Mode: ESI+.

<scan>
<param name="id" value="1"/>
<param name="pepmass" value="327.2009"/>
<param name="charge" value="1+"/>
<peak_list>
<Peak mz="89.0586" intensity="0.99" assignment="C4H9O2+"/>
<Peak mz="90.0632" intensity="0.05"/>
<Peak mz="133.0852" intensity="1.00" assignment="C6H13O3+"/>
<Peak mz="134.0856" intensity="0.04"/>
<Peak mz="177.1123" intensity="0.29" assignment="C8H17O4+"/>
<Peak mz="178.1141" intensity="0.08"/>
<Peak mz="221.1372" intensity="0.08" assignment="C10H21O5+"/>
<Peak mz="239.1490" intensity="0.08" assignment="C10H23O6+"/>
<Peak mz="283.1753" intensity="0.04" assignment="C12H27O7+"/>
<Peak mz="327.2020" intensity="0.99" assignment="C14H31O8+ (precursor)"/>
</peak_list>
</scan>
The ion is C14H31O8+. Class: Organooxygen compounds. (p = 1.00). RT 2.4 min.

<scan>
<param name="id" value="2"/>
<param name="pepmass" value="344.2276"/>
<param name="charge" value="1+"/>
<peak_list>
<Peak mz="89.0587" intensity="0.42" assignment="C4H9O2+ (*CCOCCO)"/>
<Peak mz="133.0849" intensity="0.33" assignment="C6H13O3+ (*CCOCCOCCO)"/>
<Peak mz="177.1142" intensity="0.11" assignment="C11H15NO+•"/>
<Peak mz="221.1363" intensity="0.06"/>
<Peak mz="283.1733" intensity="0.06" assignment="C12H27O7+ (*OCCOCCOCCOCCOCCOCCO)"/>
<Peak mz="327.2003" intensity="1.00" assignment="C14H31O8+"/>
<Peak mz="328.2051" intensity="0.15"/>
<Peak mz="344.2290" intensity="0.06" assignment="C14H34NO8+ (precursor)"/>
</peak_list>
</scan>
[M+NH4]+ of C14H30O8: heptaethylene glycol, OCCOCCOCCOCCOCCOCCOCCO. Class: Organooxygen compounds. (p = 0.97). RT 2.4 min.
Chance of each structure for C14H30O8 [M+NH4]+: heptaethylene glycol, OCCOCCOCCOCCOCCOCCOCCO 97%; something else 3%

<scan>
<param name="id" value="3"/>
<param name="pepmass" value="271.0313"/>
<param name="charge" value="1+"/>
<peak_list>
<Peak mz="92.0481" intensity="0.15"/>
<Peak mz="108.0437" intensity="0.20" assignment="C6H6NO+"/>
<Peak mz="156.0107" intensity="1.00" assignment="C6H6NO2S+ (*S(=O)(=O)c1ccc(N)cc1)"/>
<Peak mz="157.0130" intensity="0.08"/>
<Peak mz="271.0307" intensity="0.48" assignment="C9H11N4O2S2+ (precursor)"/>
</peak_list>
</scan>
C9H10N4O2S2, seen as [M+H]+. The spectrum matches sulfamethizole, c1cc(N)ccc1S(=O)(=O)Nc1nnc(C)s1 (MSI level 2). Isomers are not excluded. RT 2.5 min.

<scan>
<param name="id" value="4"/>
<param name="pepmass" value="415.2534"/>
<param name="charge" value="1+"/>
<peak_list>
<Peak mz="89.0587" intensity="0.78" assignment="C4H9O2+ (*CCOCCO)"/>
<Peak mz="133.0847" intensity="1.00" assignment="C6H13O3+ (*CCOCCOCCO)"/>
<Peak mz="177.1111" intensity="0.43" assignment="C8H17O4+ (*CCOCCOCCOCCO)"/>
<Peak mz="221.1395" intensity="0.12"/>
<Peak mz="265.1617" intensity="0.06"/>
<Peak mz="327.2032" intensity="0.07"/>
<Peak mz="371.2274" intensity="0.05" assignment="C16H35O9+"/>
<Peak mz="415.2533" intensity="0.89" assignment="C18H39O10+ (precursor)"/>
</peak_list>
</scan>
[M+H]+ of Nonaethylene glycol (C18H38O10); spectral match. OCCOCCOCCOCCOCCOCCOCCOCCOCCO. RT 2.6 min.

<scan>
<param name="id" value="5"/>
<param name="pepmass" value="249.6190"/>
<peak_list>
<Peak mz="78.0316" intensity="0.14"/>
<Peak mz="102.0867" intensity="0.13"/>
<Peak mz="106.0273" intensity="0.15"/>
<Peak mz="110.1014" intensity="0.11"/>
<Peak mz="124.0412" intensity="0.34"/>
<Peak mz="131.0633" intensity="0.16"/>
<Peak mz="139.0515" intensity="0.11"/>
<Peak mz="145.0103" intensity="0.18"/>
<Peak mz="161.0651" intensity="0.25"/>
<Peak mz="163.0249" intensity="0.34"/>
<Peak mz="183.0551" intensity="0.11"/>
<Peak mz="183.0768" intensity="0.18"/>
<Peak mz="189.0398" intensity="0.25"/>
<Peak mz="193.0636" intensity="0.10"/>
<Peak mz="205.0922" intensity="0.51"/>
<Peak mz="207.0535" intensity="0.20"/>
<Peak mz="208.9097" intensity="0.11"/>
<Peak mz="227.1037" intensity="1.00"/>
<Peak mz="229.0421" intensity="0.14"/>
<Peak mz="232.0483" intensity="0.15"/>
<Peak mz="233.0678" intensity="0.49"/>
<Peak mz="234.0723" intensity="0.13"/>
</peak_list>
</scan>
Unassigned. RT 2.7 min.

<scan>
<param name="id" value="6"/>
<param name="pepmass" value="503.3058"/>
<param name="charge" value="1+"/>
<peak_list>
<Peak mz="87.0437" intensity="0.05" assignment="C4H7O2+"/>
<Peak mz="89.0587" intensity="0.69" assignment="C4H9O2+ (*CCOCCO)"/>
<Peak mz="131.0673" intensity="0.04"/>
<Peak mz="133.0858" intensity="1.00" assignment="C6H13O3+ (*CCOCCOCCO)"/>
<Peak mz="134.0883" intensity="0.07"/>
<Peak mz="175.0966" intensity="0.11" assignment="C8H15O4+"/>
<Peak mz="177.1123" intensity="0.64" assignment="C8H17O4+ (*CCOCCOCCOCCO)"/>
<Peak mz="178.1154" intensity="0.07"/>
<Peak mz="221.1360" intensity="0.15"/>
<Peak mz="265.1636" intensity="0.11" assignment="C12H25O6+ (*CCOCCOCCOCCOCCOCCO)"/>
<Peak mz="309.1926" intensity="0.07"/>
<Peak mz="327.2068" intensity="0.04"/>
<Peak mz="353.2137" intensity="0.06"/>
<Peak mz="459.2781" intensity="0.08"/>
<Peak mz="503.3065" intensity="0.90" assignment="C22H47O12+ (precursor)"/>
</peak_list>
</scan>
[M+H]+ of undecaethylene glycol (C22H46O12); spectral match. OCCOCCOCCOCCOCCOCCOCCOCCOCCOCCOCCO. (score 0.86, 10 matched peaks). RT 2.8 min.

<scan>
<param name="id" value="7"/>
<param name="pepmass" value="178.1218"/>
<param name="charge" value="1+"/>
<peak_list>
<Peak mz="91.0550" intensity="0.14" assignment="C7H7+"/>
<Peak mz="112.9465" intensity="0.07"/>
<Peak mz="119.0487" intensity="0.39" assignment="C8H7O+"/>
<Peak mz="150.0384" intensity="0.05"/>
<Peak mz="178.1223" intensity="1.00" assignment="C11H16NO+ (precursor)"/>
</peak_list>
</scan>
The ion is C11H16NO+. (p = 0.92). RT 3.1 min.

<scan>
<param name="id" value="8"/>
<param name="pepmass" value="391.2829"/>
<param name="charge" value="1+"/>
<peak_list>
<Peak mz="95.0894" intensity="0.09"/>
<Peak mz="119.0848" intensity="0.16" assignment="C9H11+"/>
<Peak mz="147.1182" intensity="0.18"/>
<Peak mz="161.1343" intensity="0.14"/>
<Peak mz="163.1490" intensity="0.06"/>
<Peak mz="167.0054" intensity="0.06"/>
<Peak mz="173.0886" intensity="0.08"/>
<Peak mz="185.0943" intensity="0.06"/>
<Peak mz="187.1443" intensity="0.16"/>
<Peak mz="201.1657" intensity="0.11"/>
<Peak mz="215.1772" intensity="0.19"/>
<Peak mz="239.1794" intensity="0.07"/>
<Peak mz="309.2631" intensity="0.13"/>
<Peak mz="327.2693" intensity="0.42" assignment="C23H35O+"/>
<Peak mz="337.2493" intensity="0.13"/>
<Peak mz="355.2624" intensity="0.49" assignment="C24H35O2+"/>
<Peak mz="356.2692" intensity="0.07"/>
<Peak mz="373.2734" intensity="1.00" assignment="C24H37O3+"/>
<Peak mz="374.2749" intensity="0.12"/>
<Peak mz="389.2213" intensity="0.07"/>
<Peak mz="389.2547" intensity="0.10"/>
<Peak mz="391.2818" intensity="0.19" assignment="C24H39O4+ (precursor)"/>
</peak_list>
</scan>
The ion is C24H39O4+. (p = 0.99). RT 4.9 min.

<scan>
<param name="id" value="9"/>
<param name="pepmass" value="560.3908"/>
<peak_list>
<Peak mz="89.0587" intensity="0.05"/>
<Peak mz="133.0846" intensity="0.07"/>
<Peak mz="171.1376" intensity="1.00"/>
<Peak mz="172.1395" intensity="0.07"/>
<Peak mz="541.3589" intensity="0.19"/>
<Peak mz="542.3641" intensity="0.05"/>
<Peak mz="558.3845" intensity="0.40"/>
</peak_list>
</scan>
Unknown. RT 5.0 min.

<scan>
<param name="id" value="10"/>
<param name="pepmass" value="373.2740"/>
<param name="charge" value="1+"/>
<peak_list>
<Peak mz="107.0849" intensity="0.18" assignment="C8H11+"/>
<Peak mz="131.0833" intensity="0.14"/>
<Peak mz="145.1006" intensity="0.51" assignment="C11H13+"/>
<Peak mz="150.1399" intensity="0.15"/>
<Peak mz="157.1020" intensity="0.13"/>
<Peak mz="163.1051" intensity="0.14"/>
<Peak mz="171.1165" intensity="0.13" assignment="C13H15+"/>
<Peak mz="198.1431" intensity="0.12"/>
<Peak mz="199.1466" intensity="0.12" assignment="C15H19+"/>
<Peak mz="215.1776" intensity="0.22" assignment="C16H23+"/>
<Peak mz="227.1707" intensity="0.15"/>
<Peak mz="229.1523" intensity="0.19"/>
<Peak mz="240.1510" intensity="0.13" assignment="C17H20O+•"/>
<Peak mz="259.1740" intensity="0.18"/>
<Peak mz="309.2574" intensity="1.00" assignment="C23H33+"/>
<Peak mz="310.2623" intensity="0.19"/>
<Peak mz="328.2704" intensity="0.16"/>
<Peak mz="337.2506" intensity="0.25" assignment="C24H33O+"/>
<Peak mz="355.1916" intensity="0.14"/>
<Peak mz="355.2618" intensity="0.79" assignment="C24H35O2+"/>
<Peak mz="356.2673" intensity="0.37"/>
<Peak mz="373.2726" intensity="0.88" assignment="C24H37O3+ (precursor)"/>
</peak_list>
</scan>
The ion is C24H37O3+. Class: Steroids and steroid derivatives. (p = 1.00). RT 5.1 min.

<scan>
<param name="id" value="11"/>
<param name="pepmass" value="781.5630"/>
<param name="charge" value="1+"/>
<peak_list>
<Peak mz="145.0996" intensity="0.08"/>
<Peak mz="199.1460" intensity="0.09"/>
<Peak mz="216.1797" intensity="0.06"/>
<Peak mz="241.1949" intensity="0.07" assignment="C18H25+"/>
<Peak mz="255.2103" intensity="0.09" assignment="C19H27+"/>
<Peak mz="286.0365" intensity="0.06"/>
<Peak mz="309.2605" intensity="0.43"/>
<Peak mz="310.2636" intensity="0.09"/>
<Peak mz="337.2543" intensity="0.10"/>
<Peak mz="355.2646" intensity="0.61" assignment="C24H35O2+"/>
<Peak mz="356.2629" intensity="0.12"/>
<Peak mz="373.2717" intensity="0.77" assignment="C24H37O3+"/>
<Peak mz="374.2827" intensity="0.13" assignment="C24H38O3+•"/>
<Peak mz="380.1648" intensity="0.06"/>
<Peak mz="391.2842" intensity="1.00" assignment="C24H39O4+"/>
<Peak mz="392.2944" intensity="0.17"/>
<Peak mz="393.2892" intensity="0.08"/>
<Peak mz="413.2599" intensity="0.07"/>
<Peak mz="414.2666" intensity="0.08"/>
<Peak mz="447.2392" intensity="0.06" assignment="C25H35O7+"/>
<Peak mz="743.3700" intensity="0.11"/>
<Peak mz="759.4072" intensity="0.06"/>
</peak_list>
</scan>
The ion is C48H77O8+. Class: Steroids and steroid derivatives. (p = 1.00). RT 5.1 min.

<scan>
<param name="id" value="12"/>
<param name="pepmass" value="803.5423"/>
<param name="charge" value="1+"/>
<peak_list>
<Peak mz="175.0933" intensity="0.04"/>
<Peak mz="195.0127" intensity="0.05" assignment="C5H7O8+"/>
<Peak mz="202.1727" intensity="0.05"/>
<Peak mz="213.0444" intensity="0.05"/>
<Peak mz="349.0194" intensity="0.04"/>
<Peak mz="391.2802" intensity="0.05" assignment="C22H40NaO4+"/>
<Peak mz="410.1366" intensity="0.04"/>
<Peak mz="413.1310" intensity="0.04"/>
<Peak mz="413.2160" intensity="0.06"/>
<Peak mz="413.2638" intensity="1.00" assignment="C24H38NaO4+"/>
<Peak mz="414.2290" intensity="0.05"/>
<Peak mz="414.2749" intensity="0.15"/>
<Peak mz="417.1971" intensity="0.05"/>
<Peak mz="425.1909" intensity="0.05"/>
<Peak mz="451.1077" intensity="0.05"/>
<Peak mz="485.2118" intensity="0.06" assignment="C25H34NaO8+"/>
<Peak mz="494.2040" intensity="0.05"/>
<Peak mz="591.1853" intensity="0.06"/>
<Peak mz="678.3213" intensity="0.04"/>
<Peak mz="777.3664" intensity="0.05"/>
<Peak mz="799.4713" intensity="0.09"/>
<Peak mz="803.5507" intensity="0.14" assignment="C48H76NaO8+ (precursor)"/>
</peak_list>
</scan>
The ion is C48H76NaO8+. (p = 0.99). RT 5.1 min.

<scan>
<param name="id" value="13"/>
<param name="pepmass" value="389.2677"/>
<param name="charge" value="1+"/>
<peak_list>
<Peak mz="93.0707" intensity="0.09"/>
<Peak mz="119.0852" intensity="0.13" assignment="C9H11+"/>
<Peak mz="133.1010" intensity="0.08" assignment="C10H13+"/>
<Peak mz="145.1006" intensity="0.30" assignment="C11H13+"/>
<Peak mz="147.1149" intensity="0.28"/>
<Peak mz="149.1327" intensity="0.10" assignment="C11H17+"/>
<Peak mz="197.1347" intensity="0.14"/>
<Peak mz="198.1418" intensity="0.07"/>
<Peak mz="199.1470" intensity="0.18" assignment="C15H19+"/>
<Peak mz="213.1632" intensity="0.11" assignment="C16H21+"/>
<Peak mz="215.1779" intensity="0.07" assignment="C16H23+"/>
<Peak mz="245.1547" intensity="0.08"/>
<Peak mz="308.2523" intensity="0.07"/>
<Peak mz="309.2557" intensity="0.30" assignment="C23H33+"/>
<Peak mz="325.2507" intensity="0.51" assignment="C23H33O+"/>
<Peak mz="326.2522" intensity="0.13"/>
<Peak mz="327.2594" intensity="0.08"/>
<Peak mz="353.2462" intensity="0.20" assignment="C24H33O2+"/>
<Peak mz="355.2614" intensity="0.43"/>
<Peak mz="371.2570" intensity="1.00" assignment="C24H35O3+"/>
<Peak mz="372.2633" intensity="0.17"/>
<Peak mz="373.2737" intensity="0.31"/>
</peak_list>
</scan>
The ion is C24H37O4+. Class: Steroids and steroid derivatives. (p = 1.00). RT 5.1 min.

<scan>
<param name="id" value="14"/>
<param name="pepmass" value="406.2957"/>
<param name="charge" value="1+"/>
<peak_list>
<Peak mz="134.1095" intensity="0.10" assignment="C10H14+•"/>
<Peak mz="142.0777" intensity="0.09"/>
<Peak mz="145.1016" intensity="0.16" assignment="C11H13+"/>
<Peak mz="161.1303" intensity="0.13"/>
<Peak mz="191.1765" intensity="0.09"/>
<Peak mz="199.1477" intensity="0.11" assignment="C15H19+"/>
<Peak mz="207.1756" intensity="0.13"/>
<Peak mz="213.1646" intensity="0.11" assignment="C16H21+"/>
<Peak mz="269.1752" intensity="0.09" assignment="C15H25O4+"/>
<Peak mz="307.2414" intensity="0.08" assignment="C23H31+"/>
<Peak mz="325.2526" intensity="0.47" assignment="C23H33O+"/>
<Peak mz="327.2182" intensity="0.09"/>
<Peak mz="329.1458" intensity="0.10"/>
<Peak mz="335.2442" intensity="0.09"/>
<Peak mz="349.2014" intensity="0.16"/>
<Peak mz="353.2490" intensity="0.14" assignment="C24H33O2+"/>
<Peak mz="371.2567" intensity="1.00" assignment="C24H35O3+"/>
<Peak mz="372.2620" intensity="0.20"/>
<Peak mz="373.2597" intensity="0.13"/>
<Peak mz="389.2695" intensity="0.76" assignment="C24H37O4+"/>
<Peak mz="390.2729" intensity="0.23"/>
<Peak mz="404.2713" intensity="0.11"/>
</peak_list>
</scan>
The ion is C24H40NO4+. (p = 0.98). RT 5.1 min.
Chance of each structure for C24H36O4 [M+NH4]+: 3,12-Diketocholanic acid, CC(CCC(=O)O)C1CCC2C3CCC4CC(=O)CCC4(C)C3CC(=O)C12C 25%; 3,7-Diketocholanic acid, CC(CCC(=O)O)C1CCC2C3C(=O)CC4CC(=O)CCC4(C)C3CCC12C 7%; something else 68%

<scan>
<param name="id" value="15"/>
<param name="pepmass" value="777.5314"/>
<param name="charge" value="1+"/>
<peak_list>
<Peak mz="159.1148" intensity="0.05"/>
<Peak mz="229.1569" intensity="0.04" assignment="C16H21O+"/>
<Peak mz="307.2383" intensity="0.04"/>
<Peak mz="325.2502" intensity="0.45" assignment="C23H33O+"/>
<Peak mz="326.2517" intensity="0.06"/>
<Peak mz="335.2398" intensity="0.09"/>
<Peak mz="353.2477" intensity="0.20" assignment="C24H33O2+"/>
<Peak mz="354.2490" intensity="0.10"/>
<Peak mz="371.2580" intensity="1.00" assignment="C24H35O3+"/>
<Peak mz="372.2606" intensity="0.26"/>
<Peak mz="389.2700" intensity="0.68" assignment="C24H37O4+"/>
<Peak mz="390.2694" intensity="0.23"/>
<Peak mz="391.2821" intensity="0.12" assignment="C24H39O4+"/>
<Peak mz="393.1350" intensity="0.04" assignment="C23H21O6+"/>
<Peak mz="411.2466" intensity="0.05"/>
<Peak mz="757.3757" intensity="0.04"/>
<Peak mz="759.3769" intensity="0.05"/>
</peak_list>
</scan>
The ion is C48H73O8+. (p = 1.00). RT 5.1 min.

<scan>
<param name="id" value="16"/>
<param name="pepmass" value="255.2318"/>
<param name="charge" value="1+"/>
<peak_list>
<Peak mz="83.0856" intensity="0.26" assignment="C6H11+"/>
<Peak mz="85.0997" intensity="0.23"/>
<Peak mz="97.0630" intensity="0.21"/>
<Peak mz="97.1015" intensity="0.37" assignment="C7H13+"/>
<Peak mz="107.0849" intensity="0.20" assignment="C8H11+"/>
<Peak mz="109.0994" intensity="0.23"/>
<Peak mz="111.0787" intensity="0.24"/>
<Peak mz="111.1146" intensity="0.18"/>
<Peak mz="115.0726" intensity="0.32"/>
<Peak mz="121.1001" intensity="0.30" assignment="C9H13+"/>
<Peak mz="123.1176" intensity="0.22"/>
<Peak mz="125.0929" intensity="0.27"/>
<Peak mz="135.1174" intensity="0.31" assignment="C10H15+"/>
<Peak mz="137.1328" intensity="0.28" assignment="C10H17+"/>
<Peak mz="139.1105" intensity="0.18" assignment="C9H15O+"/>
<Peak mz="149.1305" intensity="0.47"/>
<Peak mz="163.1515" intensity="0.21"/>
<Peak mz="167.1431" intensity="0.18" assignment="C11H19O+"/>
<Peak mz="219.2104" intensity="0.98" assignment="C16H27+"/>
<Peak mz="237.2222" intensity="1.00" assignment="C16H29O+"/>
<Peak mz="238.2229" intensity="0.19"/>
<Peak mz="255.2319" intensity="0.44" assignment="C16H31O2+ (precursor)"/>
</peak_list>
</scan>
The ion is C16H31O2+. (p = 1.00). RT 5.8 min.

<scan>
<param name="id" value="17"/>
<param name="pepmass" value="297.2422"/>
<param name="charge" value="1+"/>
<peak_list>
<Peak mz="81.0687" intensity="0.19" assignment="C6H9+"/>
<Peak mz="95.0454" intensity="0.09"/>
<Peak mz="95.0831" intensity="0.13"/>
<Peak mz="97.0646" intensity="0.09" assignment="C6H9O+"/>
<Peak mz="99.0810" intensity="0.09" assignment="C6H11O+"/>
<Peak mz="109.1020" intensity="0.08"/>
<Peak mz="119.0850" intensity="0.13" assignment="C9H11+"/>
<Peak mz="121.1024" intensity="0.09"/>
<Peak mz="123.1156" intensity="0.15" assignment="C9H15+"/>
<Peak mz="139.1109" intensity="0.48" assignment="C9H15O+"/>
<Peak mz="141.1226" intensity="0.14"/>
<Peak mz="151.1442" intensity="0.08"/>
<Peak mz="167.1419" intensity="0.19" assignment="C11H19O+"/>
<Peak mz="169.1601" intensity="0.10"/>
<Peak mz="183.1305" intensity="0.12"/>
<Peak mz="209.0308" intensity="0.08"/>
<Peak mz="251.2356" intensity="0.18" assignment="C17H31O+"/>
<Peak mz="251.2616" intensity="0.13"/>
<Peak mz="252.2425" intensity="0.08"/>
<Peak mz="279.2317" intensity="1.00" assignment="C18H31O2+"/>
<Peak mz="280.2315" intensity="0.25"/>
<Peak mz="281.2455" intensity="0.08"/>
</peak_list>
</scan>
The ion is C18H33O3+. (p = 1.00). RT 6.3 min.

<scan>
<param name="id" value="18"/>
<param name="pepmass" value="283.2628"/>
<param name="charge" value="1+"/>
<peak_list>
<Peak mz="81.0678" intensity="0.20"/>
<Peak mz="83.0848" intensity="0.34" assignment="C6H11+"/>
<Peak mz="85.1008" intensity="0.17" assignment="C6H13+"/>
<Peak mz="95.0823" intensity="0.22"/>
<Peak mz="97.0643" intensity="0.26" assignment="C6H9O+"/>
<Peak mz="97.1009" intensity="0.29" assignment="C7H13+"/>
<Peak mz="121.0984" intensity="0.32"/>
<Peak mz="123.1159" intensity="0.19" assignment="C9H15+"/>
<Peak mz="135.1158" intensity="0.84" assignment="C10H15+"/>
<Peak mz="139.1128" intensity="0.16"/>
<Peak mz="143.1069" intensity="0.18" assignment="C8H15O2+"/>
<Peak mz="149.1321" intensity="0.33" assignment="C11H17+"/>
<Peak mz="153.1270" intensity="0.33" assignment="C10H17O+"/>
<Peak mz="163.1470" intensity="0.28"/>
<Peak mz="167.1412" intensity="0.18"/>
<Peak mz="177.1610" intensity="0.22"/>
<Peak mz="181.1568" intensity="0.22"/>
<Peak mz="195.1721" intensity="0.23"/>
<Peak mz="209.1943" intensity="0.22"/>
<Peak mz="247.2432" intensity="0.81"/>
<Peak mz="265.2532" intensity="1.00" assignment="C18H33O+"/>
<Peak mz="283.2664" intensity="0.19"/>
</peak_list>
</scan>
The ion is C18H35O2+. (p = 1.00). RT 6.4 min.

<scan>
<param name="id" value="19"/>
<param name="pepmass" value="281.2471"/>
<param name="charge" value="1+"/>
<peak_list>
<Peak mz="79.0537" intensity="0.13" assignment="C6H7+"/>
<Peak mz="81.0702" intensity="0.43" assignment="C6H9+"/>
<Peak mz="83.0850" intensity="0.31" assignment="C6H11+"/>
<Peak mz="95.0855" intensity="0.30" assignment="C7H11+"/>
<Peak mz="97.0996" intensity="0.16"/>
<Peak mz="107.0855" intensity="0.27" assignment="C8H11+"/>
<Peak mz="109.1012" intensity="0.15" assignment="C8H13+"/>
<Peak mz="111.1169" intensity="0.25" assignment="C8H15+"/>
<Peak mz="123.1163" intensity="0.40" assignment="C9H15+"/>
<Peak mz="125.0975" intensity="0.09"/>
<Peak mz="133.0998" intensity="0.10"/>
<Peak mz="137.0987" intensity="0.10"/>
<Peak mz="137.1319" intensity="0.10" assignment="C10H17+"/>
<Peak mz="141.1263" intensity="1.00" assignment="C9H17O+"/>
<Peak mz="151.1081" intensity="0.09"/>
<Peak mz="165.1285" intensity="0.14"/>
<Peak mz="235.2418" intensity="0.10" assignment="C17H31+"/>
<Peak mz="245.2273" intensity="0.26" assignment="C18H29+"/>
<Peak mz="253.2525" intensity="0.40" assignment="C17H33O+"/>
<Peak mz="254.2555" intensity="0.16"/>
<Peak mz="263.2449" intensity="0.14"/>
<Peak mz="281.2494" intensity="0.27" assignment="C18H33O2+ (precursor)"/>
</peak_list>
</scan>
The ion is C18H33O2+. (p = 1.00). RT 6.6 min.

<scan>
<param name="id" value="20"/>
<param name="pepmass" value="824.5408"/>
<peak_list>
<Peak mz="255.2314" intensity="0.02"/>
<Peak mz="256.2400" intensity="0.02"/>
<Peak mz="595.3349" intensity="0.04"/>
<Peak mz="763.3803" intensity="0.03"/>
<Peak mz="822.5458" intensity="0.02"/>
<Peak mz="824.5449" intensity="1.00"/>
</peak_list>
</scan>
Unknown. RT 6.8 min.

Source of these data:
Species: Homo sapiens
Instrument: maXis impact HD
This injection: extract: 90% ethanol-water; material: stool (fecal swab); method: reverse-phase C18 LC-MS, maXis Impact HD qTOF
Data set: American Gut Phase 1 - Metabolomics
